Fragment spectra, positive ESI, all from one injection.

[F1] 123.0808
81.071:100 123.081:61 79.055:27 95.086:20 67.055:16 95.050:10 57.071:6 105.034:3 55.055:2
Ion formula C8H11O+; adduct and structure open. Eluted at 923 s.
Annotated peaks: 123.081: precursor | 95.086: C7H11+ | 95.050: C6H7O+ | 81.071: C6H9+ | 79.055: C6H7+ | 67.055: C5H7+ | 57.071: C4H9+

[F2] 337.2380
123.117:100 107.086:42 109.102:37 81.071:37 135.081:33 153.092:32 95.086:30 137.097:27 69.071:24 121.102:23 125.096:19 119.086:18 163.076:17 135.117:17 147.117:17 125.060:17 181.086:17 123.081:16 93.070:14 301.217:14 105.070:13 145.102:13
Ion formula C20H33O4+; adduct and structure open. Eluted at 923 s.
Annotated peaks: 301.217: C20H29O2+ | 181.086: C10H13O3+ | 163.076: C10H11O2+ | 153.092: C9H13O2+ | 147.117: C11H15+ | 145.102: C11H13+ | 137.097: C9H13O+ | 135.117: C10H15+ | 135.081: C9H11O+ | 125.096: C8H13O+ | 125.060: C7H9O2+ | 123.117: C9H15+ | 123.081: C8H11O+ | 121.102: C9H13+ | 119.086: C9H11+ | 109.102: C8H13+ | 107.086: C8H11+ | 105.070: C8H9+ | 95.086: C7H11+ | 93.070: C7H9+ | 81.071: C6H9+ | 69.071: C5H9+

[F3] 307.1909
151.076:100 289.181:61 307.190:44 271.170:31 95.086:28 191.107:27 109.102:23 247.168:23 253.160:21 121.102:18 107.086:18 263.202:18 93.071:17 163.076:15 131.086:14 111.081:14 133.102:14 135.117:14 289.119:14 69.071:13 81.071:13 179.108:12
Ion formula C18H27O4+; adduct and structure open. Eluted at 923 s.
Annotated peaks: 307.190: precursor | 289.181: C18H25O3+ | 271.170: C18H23O2+ | 263.202: C17H27O2+ | 253.160: C18H21O+ | 191.107: C12H15O2+ | 179.108: C11H15O2+ | 163.076: C10H11O2+ | 151.076: C9H11O2+ | 135.117: C10H15+ | 133.102: C10H13+ | 131.086: C10H11+ | 121.102: C9H13+ | 111.081: C7H11O+ | 109.102: C8H13+ | 107.086: C8H11+ | 95.086: C7H11+ | 93.071: C7H9+ | 81.071: C6H9+ | 69.071: C5H9+

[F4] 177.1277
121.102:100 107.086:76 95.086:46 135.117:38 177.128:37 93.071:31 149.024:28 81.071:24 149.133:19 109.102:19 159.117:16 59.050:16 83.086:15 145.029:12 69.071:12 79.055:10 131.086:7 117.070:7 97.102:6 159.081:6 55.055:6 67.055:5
Ion formula C12H17O+; adduct and structure open. Eluted at 923 s.
Annotated peaks: 177.128: precursor | 159.117: C12H15+ | 149.133: C11H17+ | 135.117: C10H15+ | 131.086: C10H11+ | 121.102: C9H13+ | 117.070: C9H9+ | 109.102: C8H13+ | 107.086: C8H11+ | 97.102: C7H13+ | 95.086: C7H11+ | 93.071: C7H9+ | 83.086: C6H11+ | 81.071: C6H9+ | 79.055: C6H7+ | 69.071: C5H9+ | 67.055: C5H7+ | 59.050: C3H7O+ | 55.055: C4H7+

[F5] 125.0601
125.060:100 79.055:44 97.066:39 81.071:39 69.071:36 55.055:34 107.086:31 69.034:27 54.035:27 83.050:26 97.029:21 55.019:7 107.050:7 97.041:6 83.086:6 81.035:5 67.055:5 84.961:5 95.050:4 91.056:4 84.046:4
Ion formula C7H9O2+; adduct and structure open. Eluted at 924 s.
Annotated peaks: 125.060: precursor | 107.050: C7H7O+ | 97.066: C6H9O+ | 97.029: C5H5O2+ | 95.050: C6H7O+ | 83.050: C5H7O+ | 81.071: C6H9+ | 81.035: C5H5O+ | 79.055: C6H7+ | 69.071: C5H9+ | 69.034: C4H5O+ | 67.055: C5H7+ | 55.055: C4H7+ | 55.019: C3H3O+

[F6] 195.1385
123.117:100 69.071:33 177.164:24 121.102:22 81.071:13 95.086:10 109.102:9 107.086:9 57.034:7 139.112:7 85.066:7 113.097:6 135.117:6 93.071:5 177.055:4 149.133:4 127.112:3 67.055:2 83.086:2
Ion formula C12H19O2+; adduct and structure open. Eluted at 925 s.
Annotated peaks: 139.112: C9H15O+ | 135.117: C10H15+ | 123.117: C9H15+ | 121.102: C9H13+ | 113.097: C7H13O+ | 109.102: C8H13+ | 107.086: C8H11+ | 95.086: C7H11+ | 93.071: C7H9+ | 85.066: C5H9O+ | 81.071: C6H9+ | 69.071: C5H9+ | 57.034: C3H5O+

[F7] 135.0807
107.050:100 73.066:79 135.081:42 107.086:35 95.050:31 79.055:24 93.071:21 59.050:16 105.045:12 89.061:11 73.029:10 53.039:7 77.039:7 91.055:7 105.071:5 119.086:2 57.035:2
Ion formula C9H11O+; adduct and structure open. Eluted at 925 s.
Annotated peaks: 135.081: precursor | 107.086: C8H11+ | 107.050: C7H7O+ | 105.071: C8H9+ | 95.050: C6H7O+ | 93.071: C7H9+ | 91.055: C7H7+ | 79.055: C6H7+ | 77.039: C6H5+ | 59.050: C3H7O+ | 53.039: C4H5+

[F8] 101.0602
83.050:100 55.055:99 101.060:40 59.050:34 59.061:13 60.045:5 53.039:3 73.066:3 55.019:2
C5H9O2+; most likely C5H8O2 as [M+H]+. No structure assigned. Likely class: Lactones. Eluted at 925 s.
Annotated peaks: 101.060: precursor | 83.050: C5H7O+ | 59.050: C3H7O+ | 55.055: C4H7+
Chance of each structure for C5H8O2 [M+H]+: Gamma-Valerolactone, CC1CCC(=O)O1, p=27% | 4-ethyloxetan-2-one, CCC1CC(=O)O1, p=4% | 5-valerolactone, O=C1CCCCO1, p=4% | pent-2-enoic acid, CCC=CC(=O)O, p=4% | none of these, p=61%

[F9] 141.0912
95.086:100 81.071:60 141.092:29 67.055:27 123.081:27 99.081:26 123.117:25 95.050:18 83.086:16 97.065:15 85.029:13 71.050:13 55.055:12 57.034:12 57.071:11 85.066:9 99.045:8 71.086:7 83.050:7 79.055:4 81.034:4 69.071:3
Ion formula C8H13O2+; adduct and structure open. Eluted at 925 s.
Annotated peaks: 141.092: precursor | 123.081: C8H11O+ | 99.081: C6H11O+ | 99.045: C5H7O2+ | 97.065: C6H9O+ | 95.086: C7H11+ | 95.050: C6H7O+ | 85.066: C5H9O+ | 85.029: C4H5O2+ | 83.086: C6H11+ | 83.050: C5H7O+ | 81.071: C6H9+ | 79.055: C6H7+ | 71.086: C5H11+ | 71.050: C4H7O+ | 67.055: C5H7+ | 57.071: C4H9+ | 57.034: C3H5O+ | 55.055: C4H7+

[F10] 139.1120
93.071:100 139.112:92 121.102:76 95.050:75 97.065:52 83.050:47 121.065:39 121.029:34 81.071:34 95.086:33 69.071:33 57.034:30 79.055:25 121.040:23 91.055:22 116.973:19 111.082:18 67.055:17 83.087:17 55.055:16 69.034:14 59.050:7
Ion formula C9H15O+; adduct and structure open. Eluted at 925 s.
Annotated peaks: 139.112: precursor | 121.102: C9H13+ | 111.082: C7H11O+ | 97.065: C6H9O+ | 95.086: C7H11+ | 95.050: C6H7O+ | 93.071: C7H9+ | 91.055: C7H7+ | 83.087: C6H11+ | 83.050: C5H7O+ | 81.071: C6H9+ | 79.055: C6H7+ | 69.071: C5H9+ | 69.034: C4H5O+ | 67.055: C5H7+ | 59.050: C3H7O+ | 57.034: C3H5O+ | 55.055: C4H7+

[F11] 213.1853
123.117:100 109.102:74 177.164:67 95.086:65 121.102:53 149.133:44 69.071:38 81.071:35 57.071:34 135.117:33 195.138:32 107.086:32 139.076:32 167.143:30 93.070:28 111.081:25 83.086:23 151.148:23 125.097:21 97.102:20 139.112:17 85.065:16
C13H25O2+; most likely C13H24O2 as [M+H]+. No structure assigned. Eluted at 925 s.
Annotated peaks: 177.164: C13H21+ | 167.143: C11H19O+ | 151.148: C11H19+ | 149.133: C11H17+ | 139.112: C9H15O+ | 135.117: C10H15+ | 125.097: C8H13O+ | 123.117: C9H15+ | 111.081: C7H11O+ | 109.102: C8H13+ | 107.086: C8H11+ | 97.102: C7H13+ | 95.086: C7H11+ | 93.070: C7H9+ | 85.065: C5H9O+ | 83.086: C6H11+ | 81.071: C6H9+ | 69.071: C5H9+ | 57.071: C4H9+

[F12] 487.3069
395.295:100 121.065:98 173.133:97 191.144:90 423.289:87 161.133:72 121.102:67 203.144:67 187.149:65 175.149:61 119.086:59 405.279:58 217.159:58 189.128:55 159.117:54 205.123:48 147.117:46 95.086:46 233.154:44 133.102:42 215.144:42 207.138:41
Ion formula C29H43O6+; adduct and structure open. Eluted at 926 s.
Annotated peaks: 423.289: C28H39O3+ | 405.279: C28H37O2+ | 395.295: C27H39O2+ | 233.154: C15H21O2+ | 217.159: C15H21O+ | 215.144: C15H19O+ | 207.138: C13H19O2+ | 205.123: C13H17O2+ | 203.144: C14H19O+ | 191.144: C13H19O+ | 189.128: C13H17O+ | 187.149: C14H19+ | 175.149: C13H19+ | 173.133: C13H17+ | 161.133: C12H17+ | 159.117: C12H15+ | 147.117: C11H15+ | 133.102: C10H13+ | 121.102: C9H13+ | 121.065: C8H9O+ | 119.086: C9H11+ | 95.086: C7H11+

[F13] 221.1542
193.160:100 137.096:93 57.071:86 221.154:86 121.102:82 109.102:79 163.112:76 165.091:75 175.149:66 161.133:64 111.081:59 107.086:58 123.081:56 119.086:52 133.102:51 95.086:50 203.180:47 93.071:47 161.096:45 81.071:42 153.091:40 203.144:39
Ion formula C14H21O2+; adduct and structure open. Eluted at 926 s.
Annotated peaks: 221.154: precursor | 203.144: C14H19O+ | 193.160: C13H21O+ | 175.149: C13H19+ | 165.091: C10H13O2+ | 163.112: C11H15O+ | 161.133: C12H17+ | 161.096: C11H13O+ | 153.091: C9H13O2+ | 137.096: C9H13O+ | 133.102: C10H13+ | 123.081: C8H11O+ | 121.102: C9H13+ | 119.086: C9H11+ | 111.081: C7H11O+ | 109.102: C8H13+ | 107.086: C8H11+ | 95.086: C7H11+ | 93.071: C7H9+ | 81.071: C6H9+ | 57.071: C4H9+

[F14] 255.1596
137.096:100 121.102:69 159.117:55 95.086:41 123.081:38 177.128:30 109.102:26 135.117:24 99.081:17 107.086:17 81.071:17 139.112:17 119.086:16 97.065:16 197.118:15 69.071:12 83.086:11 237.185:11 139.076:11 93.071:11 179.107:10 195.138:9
Ion formula C14H23O4+; adduct and structure open. Eluted at 926 s.
Annotated peaks: 197.118: C11H17O3+ | 195.138: C12H19O2+ | 179.107: C11H15O2+ | 177.128: C12H17O+ | 159.117: C12H15+ | 139.112: C9H15O+ | 139.076: C8H11O2+ | 137.096: C9H13O+ | 135.117: C10H15+ | 123.081: C8H11O+ | 121.102: C9H13+ | 119.086: C9H11+ | 109.102: C8H13+ | 107.086: C8H11+ | 99.081: C6H11O+ | 97.065: C6H9O+ | 95.086: C7H11+ | 93.071: C7H9+ | 83.086: C6H11+ | 81.071: C6H9+ | 69.071: C5H9+

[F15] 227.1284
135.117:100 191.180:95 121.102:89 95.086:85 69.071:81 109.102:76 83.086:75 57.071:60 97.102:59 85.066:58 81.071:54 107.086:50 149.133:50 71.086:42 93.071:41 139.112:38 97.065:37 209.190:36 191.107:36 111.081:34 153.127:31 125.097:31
C12H19O4+; most likely C12H18O4 as [M+H]+. No structure assigned. Eluted at 927 s.
Annotated peaks: 191.107: C12H15O2+ | 153.127: C10H17O+ | 149.133: C11H17+ | 139.112: C9H15O+ | 135.117: C10H15+ | 125.097: C8H13O+ | 121.102: C9H13+ | 111.081: C7H11O+ | 109.102: C8H13+ | 107.086: C8H11+ | 97.102: C7H13+ | 97.065: C6H9O+ | 95.086: C7H11+ | 93.071: C7H9+ | 85.066: C5H9O+ | 83.086: C6H11+ | 81.071: C6H9+ | 71.086: C5H11+ | 69.071: C5H9+ | 57.071: C4H9+

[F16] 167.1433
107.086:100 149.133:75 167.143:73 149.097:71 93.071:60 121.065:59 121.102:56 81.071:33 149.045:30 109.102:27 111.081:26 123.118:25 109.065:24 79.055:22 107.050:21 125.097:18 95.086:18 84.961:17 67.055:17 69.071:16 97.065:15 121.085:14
Ion formula C11H19O+; adduct and structure open. Co-elutes with F11, which gives this ion as a fragment: possibly formed in the source. Eluted at 927 s.
Annotated peaks: 167.143: precursor | 149.133: C11H17+ | 125.097: C8H13O+ | 123.118: C9H15+ | 121.102: C9H13+ | 111.081: C7H11O+ | 109.102: C8H13+ | 109.065: C7H9O+ | 107.086: C8H11+ | 97.065: C6H9O+ | 95.086: C7H11+ | 93.071: C7H9+ | 81.071: C6H9+ | 79.055: C6H7+ | 69.071: C5H9+ | 67.055: C5H7+

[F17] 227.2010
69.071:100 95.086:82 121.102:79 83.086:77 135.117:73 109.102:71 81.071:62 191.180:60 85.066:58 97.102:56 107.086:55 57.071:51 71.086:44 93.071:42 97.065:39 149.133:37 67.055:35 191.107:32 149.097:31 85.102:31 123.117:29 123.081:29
C14H27O2+; most likely C14H26O2 as [M+H]+. No structure assigned. Eluted at 928 s.
Annotated peaks: 191.180: C14H23+ | 149.133: C11H17+ | 123.117: C9H15+ | 123.081: C8H11O+ | 121.102: C9H13+ | 109.102: C8H13+ | 107.086: C8H11+ | 97.102: C7H13+ | 97.065: C6H9O+ | 95.086: C7H11+ | 93.071: C7H9+ | 85.102: C6H13+ | 85.066: C5H9O+ | 83.086: C6H11+ | 81.071: C6H9+ | 71.086: C5H11+ | 69.071: C5H9+ | 67.055: C5H7+ | 57.071: C4H9+

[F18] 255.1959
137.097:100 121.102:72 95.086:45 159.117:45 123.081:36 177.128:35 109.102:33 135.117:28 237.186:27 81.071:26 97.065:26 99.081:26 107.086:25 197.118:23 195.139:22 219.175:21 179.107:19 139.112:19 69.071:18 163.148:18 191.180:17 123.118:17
C15H27O3+; most likely C15H26O3 as [M+H]+. No structure assigned. Eluted at 928 s.
Annotated peaks: 237.186: C15H25O2+ | 219.175: C15H23O+ | 197.118: C11H17O3+ | 195.139: C12H19O2+ | 191.180: C14H23+ | 177.128: C12H17O+ | 163.148: C12H19+ | 159.117: C12H15+ | 139.112: C9H15O+ | 137.097: C9H13O+ | 135.117: C10H15+ | 123.118: C9H15+ | 123.081: C8H11O+ | 121.102: C9H13+ | 109.102: C8H13+ | 107.086: C8H11+ | 99.081: C6H11O+ | 97.065: C6H9O+ | 95.086: C7H11+ | 81.071: C6H9+ | 69.071: C5H9+

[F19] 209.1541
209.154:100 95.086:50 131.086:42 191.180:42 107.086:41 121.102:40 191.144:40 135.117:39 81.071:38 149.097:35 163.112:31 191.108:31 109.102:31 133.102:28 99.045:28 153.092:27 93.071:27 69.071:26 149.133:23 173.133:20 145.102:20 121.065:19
Ion formula C13H21O2+; adduct and structure open. Eluted at 928 s.
Annotated peaks: 209.154: precursor | 191.144: C13H19O+ | 173.133: C13H17+ | 163.112: C11H15O+ | 153.092: C9H13O2+ | 149.133: C11H17+ | 149.097: C10H13O+ | 145.102: C11H13+ | 135.117: C10H15+ | 133.102: C10H13+ | 131.086: C10H11+ | 121.102: C9H13+ | 121.065: C8H9O+ | 109.102: C8H13+ | 107.086: C8H11+ | 99.045: C5H7O2+ | 95.086: C7H11+ | 93.071: C7H9+ | 81.071: C6H9+ | 69.071: C5H9+

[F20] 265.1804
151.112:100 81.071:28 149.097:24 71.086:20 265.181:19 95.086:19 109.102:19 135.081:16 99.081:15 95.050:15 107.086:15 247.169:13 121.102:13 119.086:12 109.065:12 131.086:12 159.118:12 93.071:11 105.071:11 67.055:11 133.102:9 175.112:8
Ion formula C16H25O3+; adduct and structure open. Eluted at 928 s.
Annotated peaks: 265.181: precursor | 247.169: C16H23O2+ | 175.112: C12H15O+ | 159.118: C12H15+ | 151.112: C10H15O+ | 149.097: C10H13O+ | 135.081: C9H11O+ | 133.102: C10H13+ | 131.086: C10H11+ | 121.102: C9H13+ | 119.086: C9H11+ | 109.102: C8H13+ | 109.065: C7H9O+ | 107.086: C8H11+ | 105.071: C8H9+ | 99.081: C6H11O+ | 95.086: C7H11+ | 95.050: C6H7O+ | 93.071: C7H9+ | 81.071: C6H9+ | 71.086: C5H11+ | 67.055: C5H7+

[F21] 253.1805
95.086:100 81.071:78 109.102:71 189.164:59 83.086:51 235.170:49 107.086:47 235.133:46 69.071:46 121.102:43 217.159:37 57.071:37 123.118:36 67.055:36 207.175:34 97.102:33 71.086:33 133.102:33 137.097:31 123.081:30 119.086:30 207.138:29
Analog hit: bempedoic acid | CC(C)(CCCCCC(O)CCCCCC(C)(C)C(=O)O)C(=O)O | [M+H-2H2O]+ | delta -56.0626 | -C4H8. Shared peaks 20, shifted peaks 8. Ion formula C15H25O3+. The formula is firmer than the structure. Eluted at 928 s.
Annotated peaks: 235.170: C15H23O2+ | 217.159: C15H21O+ | 207.175: C14H23O+ | 189.164: C14H21+ | 133.102: C10H13+ | 123.118: C9H15+ | 121.102: C9H13+ | 119.086: C9H11+ | 109.102: C8H13+ | 107.086: C8H11+ | 97.102: C7H13+ | 95.086: C7H11+ | 83.086: C6H11+ | 81.071: C6H9+ | 69.071: C5H9+ | 67.055: C5H7+ | 57.071: C4H9+

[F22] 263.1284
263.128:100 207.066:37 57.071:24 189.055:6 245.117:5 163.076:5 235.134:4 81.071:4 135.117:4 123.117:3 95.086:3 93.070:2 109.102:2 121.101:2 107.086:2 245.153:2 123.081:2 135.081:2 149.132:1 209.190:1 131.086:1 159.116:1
Ion formula C15H19O4+; adduct and structure open. Eluted at 928 s.
Annotated peaks: 263.128: precursor | 245.117: C15H17O3+ | 235.134: C14H19O3+ | 207.066: C11H11O4+ | 189.055: C11H9O3+ | 163.076: C10H11O2+ | 135.117: C10H15+ | 135.081: C9H11O+ | 123.117: C9H15+ | 123.081: C8H11O+ | 121.101: C9H13+ | 109.102: C8H13+ | 107.086: C8H11+ | 95.086: C7H11+ | 93.070: C7H9+ | 81.071: C6H9+ | 57.071: C4H9+

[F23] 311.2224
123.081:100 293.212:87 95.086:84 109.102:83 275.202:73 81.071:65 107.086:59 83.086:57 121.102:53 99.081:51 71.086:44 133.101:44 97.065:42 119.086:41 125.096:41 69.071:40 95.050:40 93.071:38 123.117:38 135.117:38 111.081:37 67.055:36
Ion formula C18H31O4+; adduct and structure open. Likely class: Fatty Acyls. Eluted at 929 s.
Annotated peaks: 293.212: C18H29O3+ | 275.202: C18H27O2+ | 135.117: C10H15+ | 133.101: C10H13+ | 125.096: C8H13O+ | 123.117: C9H15+ | 123.081: C8H11O+ | 121.102: C9H13+ | 119.086: C9H11+ | 111.081: C7H11O+ | 109.102: C8H13+ | 107.086: C8H11+ | 99.081: C6H11O+ | 97.065: C6H9O+ | 95.086: C7H11+ | 95.050: C6H7O+ | 93.071: C7H9+ | 83.086: C6H11+ | 81.071: C6H9+ | 71.086: C5H11+ | 69.071: C5H9+ | 67.055: C5H7+

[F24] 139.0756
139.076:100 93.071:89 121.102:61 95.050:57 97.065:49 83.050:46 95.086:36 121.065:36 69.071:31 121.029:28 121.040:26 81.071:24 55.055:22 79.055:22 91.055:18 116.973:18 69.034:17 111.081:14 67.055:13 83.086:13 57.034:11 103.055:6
C8H11O2+; most likely C8H10O2 as [M+H]+. No structure assigned. Eluted at 929 s.
Annotated peaks: 139.076: precursor | 121.065: C8H9O+ | 111.081: C7H11O+ | 103.055: C8H7+ | 97.065: C6H9O+ | 95.086: C7H11+ | 95.050: C6H7O+ | 93.071: C7H9+ | 91.055: C7H7+ | 83.086: C6H11+ | 83.050: C5H7O+ | 81.071: C6H9+ | 79.055: C6H7+ | 69.071: C5H9+ | 69.034: C4H5O+ | 67.055: C5H7+ | 57.034: C3H5O+ | 55.055: C4H7+

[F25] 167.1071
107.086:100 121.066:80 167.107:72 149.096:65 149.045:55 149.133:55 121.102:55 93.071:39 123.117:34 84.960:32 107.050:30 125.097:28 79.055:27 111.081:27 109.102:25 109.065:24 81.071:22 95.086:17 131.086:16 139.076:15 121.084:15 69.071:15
Ion formula C10H15O2+; adduct and structure open. Eluted at 930 s.
Annotated peaks: 167.107: precursor | 149.096: C10H13O+ | 139.076: C8H11O2+ | 131.086: C10H11+ | 125.097: C8H13O+ | 123.117: C9H15+ | 121.102: C9H13+ | 121.066: C8H9O+ | 111.081: C7H11O+ | 109.102: C8H13+ | 109.065: C7H9O+ | 107.086: C8H11+ | 107.050: C7H7O+ | 95.086: C7H11+ | 93.071: C7H9+ | 81.071: C6H9+ | 79.055: C6H7+ | 69.071: C5H9+

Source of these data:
Source: Mus musculus
Instrument: Q-Exactive
Study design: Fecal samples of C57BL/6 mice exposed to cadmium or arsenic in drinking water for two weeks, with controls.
Sample metadata: time: 2 weeks exposure; method: nanoLC Q-Exactive positive DDA; material: feces; medium: drinking water; strain: C57BL/6
Project: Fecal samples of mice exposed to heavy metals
